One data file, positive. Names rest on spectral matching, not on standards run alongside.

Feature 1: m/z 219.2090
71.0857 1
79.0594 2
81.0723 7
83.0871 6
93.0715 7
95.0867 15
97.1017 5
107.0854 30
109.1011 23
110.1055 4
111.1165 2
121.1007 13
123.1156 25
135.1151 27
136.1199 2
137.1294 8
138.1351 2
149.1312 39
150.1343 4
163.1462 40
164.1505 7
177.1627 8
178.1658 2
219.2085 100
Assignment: Composition C16H27+; not identified further. (p = 1.00). Retention time: 15.8 min.
Fragment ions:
219.2085 C16H27+ (precursor)
177.1627 C13H21+ (C3H6 lost)
163.1462 C12H19+ (C4H8 lost)
149.1312 C11H17+ (C5H10 lost)
135.1151 C10H15+ (C6H12 lost)
123.1156 C9H15+ (C7H12 lost)
121.1007 C9H13+ (C7H14 lost)
111.1165 C8H15+
109.1011 C8H13+
107.0854 C8H11+
97.1017 C7H13+
95.0867 C7H11+
93.0715 C7H9+
83.0871 C6H11+

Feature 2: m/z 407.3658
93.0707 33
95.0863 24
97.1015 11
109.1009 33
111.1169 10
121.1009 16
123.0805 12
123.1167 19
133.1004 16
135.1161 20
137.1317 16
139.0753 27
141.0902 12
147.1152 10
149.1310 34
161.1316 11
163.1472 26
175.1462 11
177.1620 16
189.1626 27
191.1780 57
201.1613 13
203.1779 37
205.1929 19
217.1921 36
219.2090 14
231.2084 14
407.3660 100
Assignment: Composition C30H47+; not identified further. (p = 0.96). Retention time: 16.5 min.
Fragment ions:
407.3660 C30H47+ (precursor)
231.2084 C17H27+
219.2090 C16H27+
205.1929 C15H25+
203.1779 C15H23+
201.1613 C15H21+
191.1780 C14H23+
189.1626 C14H21+
177.1620 C13H21+
175.1462 C13H19+
163.1472 C12H19+
161.1316 C12H17+
149.1310 C11H17+
147.1152 C11H15+
137.1317 C10H17+
135.1161 C10H15+
133.1004 C10H13+
123.1167 C9H15+
121.1009 C9H13+
111.1169 C8H15+
109.1009 C8H13+
97.1015 C7H13+
95.0863 C7H11+
93.0707 C7H9+
Ranked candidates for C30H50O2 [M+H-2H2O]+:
Betulin, C=C(C)C1CCC2(CO)CCC3(C)C(CCC4C5(C)CCC(O)C(C)(C)C5CCC43C)C12 (0.13)
something else (0.87)

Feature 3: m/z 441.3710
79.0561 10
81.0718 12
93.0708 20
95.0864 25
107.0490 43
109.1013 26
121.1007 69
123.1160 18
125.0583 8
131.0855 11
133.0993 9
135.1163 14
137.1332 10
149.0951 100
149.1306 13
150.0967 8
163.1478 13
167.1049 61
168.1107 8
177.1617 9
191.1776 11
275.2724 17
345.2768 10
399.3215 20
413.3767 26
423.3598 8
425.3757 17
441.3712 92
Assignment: Composition C30H49O2+; not identified further. (p = 0.97). Retention time: 17.2 min.
Fragment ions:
441.3712 C30H49O2+ (precursor)
423.3598 C30H47O+ (H2O lost)
413.3767 C29H49O+ (CO lost)
399.3215 C27H43O2+ (C3H6 lost)
345.2768 C23H37O2+ (C7H12 lost)
275.2724 C20H35+
191.1776 C14H23+
177.1617 C13H21+
167.1049 C10H15O2+
163.1478 C12H19+
149.1306 C11H17+
149.0951 C10H13O+
137.1332 C10H17+
135.1163 C10H15+
133.0993 C10H13+
131.0855 C10H11+
125.0583 C7H9O2+
123.1160 C9H15+
121.1007 C9H13+
109.1013 C8H13+
107.0490 C7H7O+
95.0864 C7H11+
93.0708 C7H9+

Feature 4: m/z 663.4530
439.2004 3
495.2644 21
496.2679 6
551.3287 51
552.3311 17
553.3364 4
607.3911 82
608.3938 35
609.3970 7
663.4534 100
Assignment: Level 2: Tris(2,4-di-tert-butylphenyl)phosphate | C42H63O4P | [M+H]+ | CC(C)(C)c1ccc(OP(=O)(Oc2ccc(C(C)(C)C)cc2C(C)(C)C)Oc2ccc(C(C)(C)C)cc2C(C)(C)C)c(C(C)(C)C)c1. Retention time: 18.6 min.
Fragment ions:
663.4534 C42H64O4P+ (precursor)
607.3911 C38H56O4P+ (C4H8 lost)
551.3287 C34H48O4P+
495.2644 C30H40O4P+
439.2004 C26H32O4P+

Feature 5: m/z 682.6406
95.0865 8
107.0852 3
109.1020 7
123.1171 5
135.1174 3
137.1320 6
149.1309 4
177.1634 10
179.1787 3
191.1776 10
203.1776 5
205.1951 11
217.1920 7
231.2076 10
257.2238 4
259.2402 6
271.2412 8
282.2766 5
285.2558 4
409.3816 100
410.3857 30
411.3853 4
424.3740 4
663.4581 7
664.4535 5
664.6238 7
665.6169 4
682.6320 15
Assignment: Likely formula C46H80O2 ([M+NH4]+, ion C46H84NO2+). (p = 0.92). Retention time: 19.4 min.
Fragment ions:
409.3816 C30H49+
285.2558 C21H33+
282.2766 C18H36NO+
271.2412 C20H31+
259.2402 C19H31+
231.2076 C17H27+
205.1951 C15H25+
203.1776 C15H23+
191.1776 C14H23+
177.1634 C13H21+
137.1320 C10H17+
123.1171 C9H15+
109.1020 C8H13+
95.0865 C7H11+

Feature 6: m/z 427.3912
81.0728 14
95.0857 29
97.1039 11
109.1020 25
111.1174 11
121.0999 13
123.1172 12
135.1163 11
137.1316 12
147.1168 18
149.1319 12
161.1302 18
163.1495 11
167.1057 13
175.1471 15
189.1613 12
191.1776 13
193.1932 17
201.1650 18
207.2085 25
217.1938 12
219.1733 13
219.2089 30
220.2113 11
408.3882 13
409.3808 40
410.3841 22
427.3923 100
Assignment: Composition C30H51O+; not identified further. (p = 0.99). Retention time: 14.7 min.
Fragment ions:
427.3923 C30H51O+ (precursor)
409.3808 C30H49+ (H2O lost)
219.2089 C16H27+
219.1733 C15H23O+
217.1938 C16H25+
207.2085 C15H27+
201.1650 C15H21+
193.1932 C14H25+
191.1776 C14H23+
189.1613 C14H21+
175.1471 C13H19+
163.1495 C12H19+
149.1319 C11H17+
147.1168 C11H15+
137.1316 C10H17+
135.1163 C10H15+
123.1172 C9H15+
121.0999 C9H13+
111.1174 C8H15+
109.1020 C8H13+
95.0857 C7H11+

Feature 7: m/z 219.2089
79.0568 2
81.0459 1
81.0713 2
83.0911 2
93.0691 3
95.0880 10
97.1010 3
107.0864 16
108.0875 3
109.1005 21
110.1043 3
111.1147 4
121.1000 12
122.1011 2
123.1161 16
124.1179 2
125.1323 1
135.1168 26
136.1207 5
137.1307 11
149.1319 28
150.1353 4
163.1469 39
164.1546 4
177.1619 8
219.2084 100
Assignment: Composition C16H27+; not identified further. (p = 1.00). Retention time: 16.3 min.
Fragment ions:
219.2084 C16H27+ (precursor)
177.1619 C13H21+ (C3H6 lost)
163.1469 C12H19+ (C4H8 lost)
149.1319 C11H17+ (C5H10 lost)
137.1307 C10H17+ (C6H10 lost)
135.1168 C10H15+ (C6H12 lost)
123.1161 C9H15+ (C7H12 lost)
121.1000 C9H13+ (C7H14 lost)
109.1005 C8H13+
107.0864 C8H11+
97.1010 C7H13+
93.0691 C7H9+
81.0713 C6H9+

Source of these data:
Organism: Euphorbia milii
Mass spectrometer: Maxis II q-TOF
Preparation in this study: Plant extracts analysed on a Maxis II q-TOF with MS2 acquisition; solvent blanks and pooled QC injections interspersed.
Material: stem
Project: Various plant parts
Tags: Euphorbia, LC-MS
MassIVE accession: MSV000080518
